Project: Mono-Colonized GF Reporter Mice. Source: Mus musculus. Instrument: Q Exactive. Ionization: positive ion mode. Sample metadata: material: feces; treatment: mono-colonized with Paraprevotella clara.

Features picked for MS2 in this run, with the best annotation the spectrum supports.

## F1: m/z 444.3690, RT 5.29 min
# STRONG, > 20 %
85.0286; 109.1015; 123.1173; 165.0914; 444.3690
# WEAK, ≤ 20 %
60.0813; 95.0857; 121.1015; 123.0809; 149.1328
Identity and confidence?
Fragments are those of a acylcarnitine. Mass fits CAR 18:0;O, C25H49NO5, as [M+H]+.

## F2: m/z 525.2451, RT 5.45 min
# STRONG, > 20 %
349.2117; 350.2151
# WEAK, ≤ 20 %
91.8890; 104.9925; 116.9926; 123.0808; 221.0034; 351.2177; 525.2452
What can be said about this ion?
Unknown.

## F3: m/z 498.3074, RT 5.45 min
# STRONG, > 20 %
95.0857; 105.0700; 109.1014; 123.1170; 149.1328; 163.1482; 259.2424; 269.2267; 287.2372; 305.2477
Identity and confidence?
Likely formula C26H40O8 ([M+NH4]+, ion C26H44NO8+).

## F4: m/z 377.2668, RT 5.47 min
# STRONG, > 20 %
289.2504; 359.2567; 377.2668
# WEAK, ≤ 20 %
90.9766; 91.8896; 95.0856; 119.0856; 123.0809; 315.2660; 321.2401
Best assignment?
Likely formula C21H38O4 ([M+Na]+, ion C21H38NaO4+).

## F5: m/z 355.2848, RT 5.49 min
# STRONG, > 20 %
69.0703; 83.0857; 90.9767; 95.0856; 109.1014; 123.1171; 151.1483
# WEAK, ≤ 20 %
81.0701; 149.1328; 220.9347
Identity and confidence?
Likely formula C21H38O4 ([M+H]+, ion C21H39O4+).

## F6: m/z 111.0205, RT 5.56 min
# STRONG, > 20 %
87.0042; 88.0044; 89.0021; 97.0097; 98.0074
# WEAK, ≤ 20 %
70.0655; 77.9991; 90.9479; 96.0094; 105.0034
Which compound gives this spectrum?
Unknown.

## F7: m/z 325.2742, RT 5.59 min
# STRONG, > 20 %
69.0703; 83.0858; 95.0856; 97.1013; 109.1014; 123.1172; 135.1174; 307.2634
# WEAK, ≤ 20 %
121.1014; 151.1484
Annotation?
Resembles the [M+H-H2O]+ spectrum of FA 16:1 (m/z 237.2213); the precursor differs by +C4H8O2. That gives C20H37O3+. The scaffold is a hypothesis.

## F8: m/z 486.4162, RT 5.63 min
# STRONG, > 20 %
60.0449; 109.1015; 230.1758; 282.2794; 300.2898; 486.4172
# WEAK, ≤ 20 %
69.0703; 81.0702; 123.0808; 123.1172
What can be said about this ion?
Best ion formula, uncertain: C28H56NO5+.

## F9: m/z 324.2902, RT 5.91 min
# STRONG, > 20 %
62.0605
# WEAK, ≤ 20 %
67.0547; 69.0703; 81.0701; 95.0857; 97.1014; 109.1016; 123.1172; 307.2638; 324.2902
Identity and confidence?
[M+H]+ of NAE 18:2, C20H37NO2.

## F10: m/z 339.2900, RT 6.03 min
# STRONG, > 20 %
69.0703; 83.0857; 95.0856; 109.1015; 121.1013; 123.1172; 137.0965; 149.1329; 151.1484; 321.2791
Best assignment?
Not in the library, but it fragments like FA 18:2;O offset by +42.0470 = +C3H6. So [M+H]+ of C21H38O3. The formula is firmer than the structure.

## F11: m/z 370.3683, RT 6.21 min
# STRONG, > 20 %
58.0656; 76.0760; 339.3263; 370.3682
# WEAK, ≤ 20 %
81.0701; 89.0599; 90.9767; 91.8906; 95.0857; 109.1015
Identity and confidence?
Likely formula C23H47NO2 ([M+H]+, ion C23H48NO2+).
Ranked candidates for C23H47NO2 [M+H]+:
  CCCCCCCCCCCCCCCCCCCC(=O)N(C)CCO (in silico) (6%)
  N-(2-hydroxypropyl)icosanamide, CCCCCCCCCCCCCCCCCCCC(=O)NCC(C)O (4%)
  N-(2-hydroxyethyl)-N,3,7,11,15-pentamethylhexadecanamide, CC(C)CCCC(C)CCCC(C)CCCC(C)CC(=O)N(C)CCO (3%)
  other (87%)

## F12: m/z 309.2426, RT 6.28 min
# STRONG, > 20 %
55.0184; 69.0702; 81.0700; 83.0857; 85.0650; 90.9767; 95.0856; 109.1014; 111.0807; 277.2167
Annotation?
Composition C19H33O3+; not identified further.
